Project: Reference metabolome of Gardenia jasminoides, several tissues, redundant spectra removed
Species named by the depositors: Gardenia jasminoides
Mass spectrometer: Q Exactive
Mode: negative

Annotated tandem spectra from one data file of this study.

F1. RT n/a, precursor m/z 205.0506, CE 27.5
strong (>30%): 145.0296 [C9H5O2-] 205.0506 [C11H9O4- precursor]
medium (5-30%): 68.9982 [C3HO2-] 99.0089 [C4H3O3-] 101.0396 [C8H5-] 117.0347 [C8H5O-] 119.0503 [C8H7O-] 177.0556 [C10H9O3-]
weak (<5%): 89.0398 [C7H5-] 162.0324
Call: Ion formula C11H9O4-; adduct and structure open. Estimated probability 1.00.

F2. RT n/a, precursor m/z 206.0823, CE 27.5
strong (>30%): 58.0298 [C2H4NO-] 147.0453 [C9H7O2- (piece *C(Cc1ccccc1)C(=O)O)] 164.0717 [C9H10NO2-] 206.0823 [C11H12NO3- precursor]
medium (5-30%): 70.0298 [C3H4NO-] 72.0091 [C2H2NO2-] 91.0554 [C7H7- (piece *Cc1ccccc1)]
weak (<5%): 59.0138
Call: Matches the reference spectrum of N-acetylphenylalanine. Formula C11H13NO3, ion [M-H]-, structure CC(=O)NC(Cc1ccccc1)C(=O)O.

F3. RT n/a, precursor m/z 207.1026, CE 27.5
strong (>30%): 59.0138 [C2H3O2-] 109.0659 [C7H9O-] 163.1129 [C11H15O-] 207.1027 [C12H15O3- precursor]
medium (5-30%): 81.0346 [C5H5O-] 83.0503 [C5H7O-] 121.0660 [C8H9O-] 135.0818 [C9H11O-] 177.0193 192.0427
Call: Ion C12H15O3-, likely [M-H]- of C12H16O3; structure open. Estimated probability 0.99.
Candidates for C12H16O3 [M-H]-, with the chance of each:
- 7-(5-oxocyclopenten-1-yl)hept-5-enoic acid, O=C(O)CCCC=CCC1=CCCC1=O: 0.24
- 7-[(1R)-4-oxocyclopent-2-en-1-yl]hept-5-enoic acid, O=C(O)CCCC=CCC1C=CC(=O)C1: 0.04
- something else: 0.72

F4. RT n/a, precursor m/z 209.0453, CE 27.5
strong (>30%): 93.0345 [C6H5O-] 101.0244 [C4H5O3-] 121.0295 [C7H5O2-] 149.0244 [C8H5O3-] 177.0193 [C9H5O4-] 181.0508 [C9H9O4-] 209.0455 [C10H9O5- precursor]
medium (5-30%): 68.9981 [C3HO2-] 151.0399 [C8H7O3-] 207.0297
Call: Ion formula C10H9O5-; adduct and structure open. Estimated probability 0.99.

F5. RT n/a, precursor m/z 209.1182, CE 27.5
strong (>30%): 209.1183 [C12H17O3- precursor]
medium (5-30%): 83.0503 [C5H7O-] 121.0296 [C7H5O2-] 163.1129 [C11H15O-]
weak (<5%): 80.0267 [C5H4O-•] 81.0346 [C5H5O-] 95.0504 [C6H7O-] 135.0815 [C9H11O-] 165.1286 [C11H17O-] 191.1077 [C12H15O2-]
Call: Ion formula C12H17O3-; adduct and structure open. Estimated probability 1.00.

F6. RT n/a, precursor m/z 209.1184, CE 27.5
strong (>30%): 209.1183 [C12H17O3- precursor]
medium (5-30%): 83.0503 [C5H7O-] 121.0297 [C7H5O2-] 163.1130 [C11H15O-]
weak (<5%): 59.0139 [C2H3O2-] 80.0269 [C5H4O-•] 81.0345 [C5H5O-] 135.0451 [C8H7O2-] 165.1287 [C11H17O-] 191.1082 [C12H15O2-]
Call: Ion formula C12H17O3-; adduct and structure open. Estimated probability 1.00.

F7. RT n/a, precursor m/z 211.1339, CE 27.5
strong (>30%): 211.1339 [C12H19O3- precursor]
medium (5-30%): 183.1390 [C11H19O2-]
weak (<5%): 69.0346 [C4H5O-] 83.0502 165.1281 [C11H17O-] 167.1437 [C11H19O-] 193.1232 [C12H17O2-]
Call: Ion formula C12H19O3-; adduct and structure open. Class: Fatty Acyls. Estimated probability 1.00.

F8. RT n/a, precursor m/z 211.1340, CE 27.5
strong (>30%): 211.1340 [C12H19O3- precursor]
medium (5-30%): 183.1391 [C11H19O2-]
weak (<5%): 69.0344 155.1082 165.1285 [C11H17O-] 167.1439 [C11H19O-] 184.1420 193.1235 [C12H17O2-]
Call: Ion formula C12H19O3-; adduct and structure open. Estimated probability 1.00.

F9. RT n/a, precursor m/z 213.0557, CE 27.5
strong (>30%): 93.0346 [C6H5O-]
medium (5-30%): 169.0658 [C12H9O-] 213.0557 [C13H9O3- precursor]
Call: Ion C13H9O3-, likely [M-H]- of C13H10O3; structure open. Estimated probability 1.00.
Candidates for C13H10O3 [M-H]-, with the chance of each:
- Phenyl salicylate, O=C(Oc1ccccc1)c1ccccc1O: 0.30
- 3-Phenoxybenzoic acid, O=C(O)c1cccc(Oc2ccccc2)c1: 0.10
- Diphenyl carbonate, O=C(Oc1ccccc1)Oc1ccccc1: 0.06
- 4-phenoxybenzoic acid, O=C(O)c1ccc(Oc2ccccc2)cc1: 0.04
- something else: 0.50

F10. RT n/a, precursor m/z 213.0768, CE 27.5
strong (>30%): 71.0138 [C3H3O2-] 167.0712 [C9H11O3-] 213.0766 [C10H13O5- precursor]
medium (5-30%): 59.0138 [C2H3O2-] 97.0659 [C6H9O-] 107.0502 [C7H7O-] 141.0560 [C7H9O3-] 151.0761 [C9H11O2-] 169.0868 [C9H13O3-] 185.0819 [C9H13O4-]
Call: Ion formula C10H13O5-; adduct and structure open. Estimated probability 1.00.

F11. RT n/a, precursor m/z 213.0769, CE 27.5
strong (>30%): 71.0138 [C3H3O2-] 213.0768 [C10H13O5- precursor]
medium (5-30%): 85.0295 [C4H5O2-] 195.0663 [C10H11O4-]
weak (<5%): 81.0345 83.0502 112.0169 123.0454 127.0403 [C6H7O3-] 149.0610
Call: Ion formula C10H13O5-; adduct and structure open. Estimated probability 1.00.

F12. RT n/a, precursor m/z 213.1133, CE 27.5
strong (>30%): 169.1235 [C10H17O2-]
medium (5-30%): 151.1129 [C10H15O-] 213.1133 [C11H17O4- precursor]
Call: Ion formula C11H17O4-; adduct and structure open. Estimated probability 1.00.

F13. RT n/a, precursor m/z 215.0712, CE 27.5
strong (>30%): 215.0713 [C13H11O3- precursor]
medium (5-30%): 200.0479 [C12H8O3-•]
weak (<5%): 59.0138 89.0245 144.0093 153.1288 172.0533 197.1184 201.0517
Call: Ion C13H11O3-, likely [M-H]- of C13H12O3; structure open. Estimated probability 0.98.

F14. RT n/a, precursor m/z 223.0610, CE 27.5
strong (>30%): 133.0295 [C8H5O2-] 145.0295 [C9H5O2-] 161.0244 [C9H5O3-] 191.0350 [C10H7O4-]
medium (5-30%): 105.0345 [C7H5O-] 117.0347 [C8H5O-] 133.0658 [C9H9O-] 173.0242 193.0505 [C10H9O4-] 223.0609 [C11H11O5- precursor]
Call: Ion formula C11H11O5-; adduct and structure open. Estimated probability 1.00.

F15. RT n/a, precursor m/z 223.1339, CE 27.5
strong (>30%): 223.1338 [C13H19O3- precursor]
medium (5-30%): 59.0138 [C2H3O2-] 69.0345 [C4H5O-] 167.1078 [C10H15O2-] 179.1440 [C12H19O-] 195.1390 [C12H19O2-] 205.1233 [C13H17O2-]
weak (<5%): 71.0501 [C4H7O-] 109.0660 [C7H9O-] 179.1083 [C11H15O2-]
Call: Ion formula C13H19O3-; adduct and structure open. Estimated probability 1.00.

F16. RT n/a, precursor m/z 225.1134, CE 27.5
strong (>30%): 109.0660 [C7H9O-] 163.1129 [C11H15O-] 207.1027 [C12H15O3-] 225.1133 [C12H17O4- precursor]
medium (5-30%): 59.0138 [C2H3O2-] 81.0346 [C5H5O-] 83.0504 [C5H7O-] 97.0296 [C5H5O2-] 135.0817 [C9H11O-] 181.1234 [C11H17O2-]
Call: Ion C12H17O4-, likely [M-H]- of C12H18O4; structure open. Estimated probability 0.96.
Candidates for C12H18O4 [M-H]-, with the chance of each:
- 7-(2-hydroxy-5-oxocyclopenten-1-yl)heptanoic acid, O=C(O)CCCCCCC1=C(O)CCC1=O: 0.16
- 6-(2-formyl-5-oxocyclopentyl)hexanoic acid, O=CC1CCC(=O)C1CCCCCC(=O)O: 0.07
- 7-(4-hydroxy-5-oxocyclopenten-1-yl)heptanoic acid, O=C(O)CCCCCCC1=CCC(O)C1=O: 0.03
- something else: 0.74

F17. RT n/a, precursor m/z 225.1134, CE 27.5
strong (>30%): 109.0660 [C7H9O-] 207.1028 [C12H15O3-] 225.1133 [C12H17O4- precursor]
medium (5-30%): 59.0138 [C2H3O2-] 97.0297 [C5H5O2-] 110.0373 163.1130 [C11H15O-] 181.1235 [C11H17O2-]
weak (<5%): 135.0819 [C9H11O-] 142.0275
Call: Ion C12H17O4-, likely [M-H]- of C12H18O4; structure open. Estimated probability 0.98.
Candidates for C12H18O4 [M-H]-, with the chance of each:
- 7-(2-hydroxy-5-oxocyclopenten-1-yl)heptanoic acid, O=C(O)CCCCCCC1=C(O)CCC1=O: 0.16
- 6-(2-formyl-5-oxocyclopentyl)hexanoic acid, O=CC1CCC(=O)C1CCCCCC(=O)O: 0.07
- 7-(4-hydroxy-5-oxocyclopenten-1-yl)heptanoic acid, O=C(O)CCCCCCC1=CCC(O)C1=O: 0.03
- something else: 0.74

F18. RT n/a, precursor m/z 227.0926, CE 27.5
strong (>30%): 72.9931 [C2HO3-] 227.0926 [C11H15O5- precursor]
weak (<5%): 68.9983 71.0138 75.0088 139.0768 151.0765 152.0844 165.0922 [C10H13O2-] 209.0821
Call: Ion C11H15O5-, likely [M-H]- of C11H16O5; structure open. Estimated probability 0.98.
Candidates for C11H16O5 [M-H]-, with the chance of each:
- CC1=CC(=O)CC(C)(C)C1(O)C(O)C(=O)O (in silico): 0.15
- something else: 0.85

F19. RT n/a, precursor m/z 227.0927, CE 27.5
strong (>30%): 68.9982 [C3HO2-] 71.0138 [C3H3O2-] 227.0926 [C11H15O5- precursor]
medium (5-30%): 73.0296 [C3H5O2-] 101.0246 [C4H5O3-] 111.0453 [C6H7O2-] 135.0454 [C8H7O2-] 153.0559 [C8H9O3-] 195.0664 [C10H11O4-] 209.0819 [C11H13O4-]
Call: Ion formula C11H15O5-; adduct and structure open. Estimated probability 1.00.

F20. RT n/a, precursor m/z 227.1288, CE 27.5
strong (>30%): 209.1183 [C12H17O3-]
medium (5-30%): 83.0503 [C5H7O-]
weak (<5%): 84.0217 163.1129 [C11H15O-] 165.1286 210.1214 227.1286 [C12H19O4- precursor]
Call: Ion formula C12H19O4-; adduct and structure open. Estimated probability 1.00.

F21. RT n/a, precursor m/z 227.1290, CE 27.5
strong (>30%): 209.1184 [C12H17O3-]
medium (5-30%): 83.0502 [C5H7O-] 163.1128 [C11H15O-]
weak (<5%): 80.0268 84.0218 165.1285 [C11H17O-] 210.1213 227.1290 [C12H19O4- precursor]
Call: Ion formula C12H19O4-; adduct and structure open. Estimated probability 1.00.

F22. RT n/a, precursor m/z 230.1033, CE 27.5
strong (>30%): 59.0138 [C2H3O2-] 126.0925 [C7H12NO-] 188.0928 [C8H14NO4-]
medium (5-30%): 58.0297 [C2H4NO-] 114.0924 [C6H12NO-] 142.0873 [C7H12NO2-] 170.0822 [C8H12NO3-] 230.1033 [C10H16NO5- precursor]
weak (<5%): 98.0246 100.0768 [C5H10NO-]
Call: Ion formula C10H16NO5-; adduct and structure open. Estimated probability 0.99.

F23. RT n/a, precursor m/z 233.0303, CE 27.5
strong (>30%): 59.0138 [C2H3O2-] 71.0139 [C3H3O2-] 129.0195 [C5H5O4-]
medium (5-30%): 57.0345 [C3H5O-] 73.0295 [C3H5O2-] 83.0140 [C4H3O2-] 93.0347 [C6H5O-] 99.0089 [C4H3O3-] 111.0089 [C5H3O3-] 173.0454
Call: Ion C8H9O8-, likely [M-H]- of C8H10O8; structure open. Estimated probability 0.98.

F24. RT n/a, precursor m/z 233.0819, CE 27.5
strong (>30%): 59.0138 [C2H3O2-] 175.0401 [C10H7O3-] 187.0764 [C12H11O2-] 215.0712 [C13H11O3-] 233.0820 [C13H13O4- precursor]
medium (5-30%): 93.0347 [C6H5O-] 161.0245 [C9H5O3-] 172.0531 [C11H8O2-•] 173.0457 189.0560 [C11H9O3-]
Call: Ion formula C13H13O4-; adduct and structure open. Estimated probability 1.00.

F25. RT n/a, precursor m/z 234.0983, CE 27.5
strong (>30%): 104.0354 [C3H6NO3-] 234.0982 [C9H16NO6- precursor]
medium (5-30%): 59.0138 [C2H3O2-] 71.0502 [C4H7O-] 86.0248 [C3H4NO2-] 146.0823 [C6H12NO3-] 188.0928 [C8H14NO4-]
weak (<5%): 87.0088 99.0453 174.0490
Call: Ion formula C9H16NO6-; adduct and structure open. Estimated probability 1.00.

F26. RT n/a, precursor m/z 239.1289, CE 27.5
strong (>30%): 85.0295 [C4H5O2-] 221.1181 [C13H17O3-] 239.1288 [C13H19O4- precursor]
medium (5-30%): 57.0345 [C3H5O-] 59.0138 [C2H3O2-] 83.0502 [C5H7O-] 97.0295 [C5H5O2-] 171.1027 [C9H15O3-] 177.1285 [C12H17O-] 179.0561
Call: Ion formula C13H19O4-; adduct and structure open. Estimated probability 1.00.

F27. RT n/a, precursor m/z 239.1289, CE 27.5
strong (>30%): 85.0295 [C4H5O2-] 221.1181 [C13H17O3-] 239.1288 [C13H19O4- precursor]
medium (5-30%): 57.0345 [C3H5O-] 59.0138 [C2H3O2-] 83.0502 [C5H7O-] 97.0295 [C5H5O2-] 171.1027 [C9H15O3-] 177.1285 [C12H17O-] 179.0561
Call: Ion formula C13H19O4-; adduct and structure open. Estimated probability 1.00.

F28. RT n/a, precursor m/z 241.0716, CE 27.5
strong (>30%): 68.9982 [C3HO2-] 101.0244 [C4H5O3-] 139.0401 [C7H7O3-]
medium (5-30%): 81.0345 [C5H5O-] 99.0451 [C5H7O2-] 111.0086 [C5H3O3-] 121.0295 [C7H5O2-] 125.0245 [C6H5O3-] 127.0400 [C6H7O3-] 161.0242 [C9H5O3-]
Call: Ion formula C11H13O6-; adduct and structure open. Class: Prenol lipids. Estimated probability 1.00.

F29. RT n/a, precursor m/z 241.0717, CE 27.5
strong (>30%): 68.9982 [C3HO2-] 101.0244 [C4H5O3-] 139.0401 [C7H7O3-]
medium (5-30%): 81.0346 93.0346 [C6H5O-] 99.0452 [C5H7O2-] 121.0297 [C7H5O2-] 125.0244 161.0244 191.0348 [C10H7O4-]
Call: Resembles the [M-H]- spectrum of Genipin (COC(=O)C1=COC(O)C2C(CO)=CCC12, m/z 225.0768); the precursor differs by +O. Likely C11H14O6, observed as [M-H]-. The scaffold is a hypothesis.

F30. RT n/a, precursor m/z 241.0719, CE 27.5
strong (>30%): 68.9982 [C3HO2-] 101.0245 [C4H5O3-] 109.0295 [C6H5O2-] 127.0402 [C6H7O3-]
medium (5-30%): 67.0189 [C4H3O-] 121.0297 [C7H5O2-] 125.0243 [C6H5O3-] 139.0402 [C7H7O3-] 211.0613 [C10H11O5-] 241.0718 [C11H13O6- precursor]
Call: Ion C11H13O6-, likely [M-H]- of C11H14O6; structure open. Estimated probability 0.98.

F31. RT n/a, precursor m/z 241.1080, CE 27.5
strong (>30%): 197.1183 [C11H17O3-] 241.1081 [C12H17O5- precursor]
medium (5-30%): 68.9983 [C3HO2-] 101.0244 [C4H5O3-] 179.1075 [C11H15O2-] 181.0722
weak (<5%): 71.0502 127.0403 153.1284 223.0962
Call: Ion C12H17O5-, likely [M-H]- of C12H18O5; structure open. Estimated probability 0.96.

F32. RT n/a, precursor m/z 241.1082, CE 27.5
strong (>30%): 59.0138 [C2H3O2-] 199.0975 [C10H15O4-]
medium (5-30%): 68.9982 [C3HO2-] 101.0244 [C4H5O3-] 107.0866 [C8H11-] 127.0402 [C6H7O3-] 181.0717 181.0871 [C10H13O3-]
weak (<5%): 69.0346 241.1087 [C12H17O5- precursor]
Call: Ion formula C12H17O5-; adduct and structure open. Estimated probability 1.00.

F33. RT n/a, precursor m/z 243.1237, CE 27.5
strong (>30%): 207.1026 [C12H15O3-] 225.1132 [C12H17O4-] 243.1236 [C12H19O5- precursor]
medium (5-30%): 97.0296 [C5H5O2-] 99.0088 [C4H3O3- (piece *C(=O)CCC(=O)O)] 125.0973 [C8H13O-] 163.1129 [C11H15O-] 181.1233 [C11H17O2-] 199.1339 [C11H19O3-]
weak (<5%): 61.9883
Call: Level 2: 4-Oxododecanedioic acid | C12H20O5 | [M-H]- | O=C(O)CCCCCCCC(=O)CCC(=O)O In shorthand, FA 12:2;O3.

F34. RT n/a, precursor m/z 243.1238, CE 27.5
strong (>30%): 59.0138 [C2H3O2-] 183.1027 [C10H15O3-] 201.1133 [C10H17O4-]
medium (5-30%): 72.9931 [C2HO3-] 243.1232 [C12H19O5- precursor]
weak (<5%): 107.0867 [C8H11-] 139.1129 155.1082 202.1168 225.1132
Call: Ion formula C12H19O5-; adduct and structure open. Estimated probability 1.00.

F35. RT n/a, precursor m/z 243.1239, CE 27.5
strong (>30%): 199.1341 [C11H19O3-] 225.1133 [C12H17O4-] 243.1238 [C12H19O5- precursor]
medium (5-30%): 59.0138 [C2H3O2- acetate or sugar cross-ring ion] 99.0088 [C4H3O3- (piece *C(=O)CCC(=O)O)] 139.1131 163.1134 [C11H15O-] 181.1235 [C11H17O2-] 183.1027 [C10H15O3-] 207.1027 [C12H15O3-]
Call: Neutral formula C12H20O5 ([M-H]-); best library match 4-Oxododecanedioic acid, SMILES O=C(O)CCCCCCCC(=O)CCC(=O)O.

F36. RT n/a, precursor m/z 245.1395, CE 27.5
strong (>30%): 59.0138 [C2H3O2-] 203.1288 [C10H19O4-]
medium (5-30%): 157.1234 [C9H17O2-] 185.1183 [C10H17O3-] 245.1394 [C12H21O5- precursor]
weak (<5%): 127.1131 155.1077 204.1326
Call: Ion formula C12H21O5-; adduct and structure open. Estimated probability 1.00.

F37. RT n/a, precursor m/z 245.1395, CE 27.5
strong (>30%): 59.0138 [C2H3O2-] 203.1288 [C10H19O4-]
medium (5-30%): 157.1234 [C9H17O2-] 185.1183 [C10H17O3-] 245.1388 [C12H21O5- precursor]
weak (<5%): 127.1129 [C8H15O-] 155.1082 204.1320
Call: Ion formula C12H21O5-; adduct and structure open. Estimated probability 1.00.

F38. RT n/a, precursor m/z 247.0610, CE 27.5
strong (>30%): 174.0322 [C10H6O3-•] 175.0763 [C11H11O2-] 203.0714 [C12H11O3-] 247.0610 [C13H11O5- precursor]
medium (5-30%): 146.0373 [C9H6O2-•] 185.0608 [C12H9O2-] 189.0194 190.0271 [C10H6O4-•] 218.0219 [C11H6O5-•] 219.0661 [C12H11O4-]
Call: Ion formula C13H11O5-; adduct and structure open. Estimated probability 1.00.
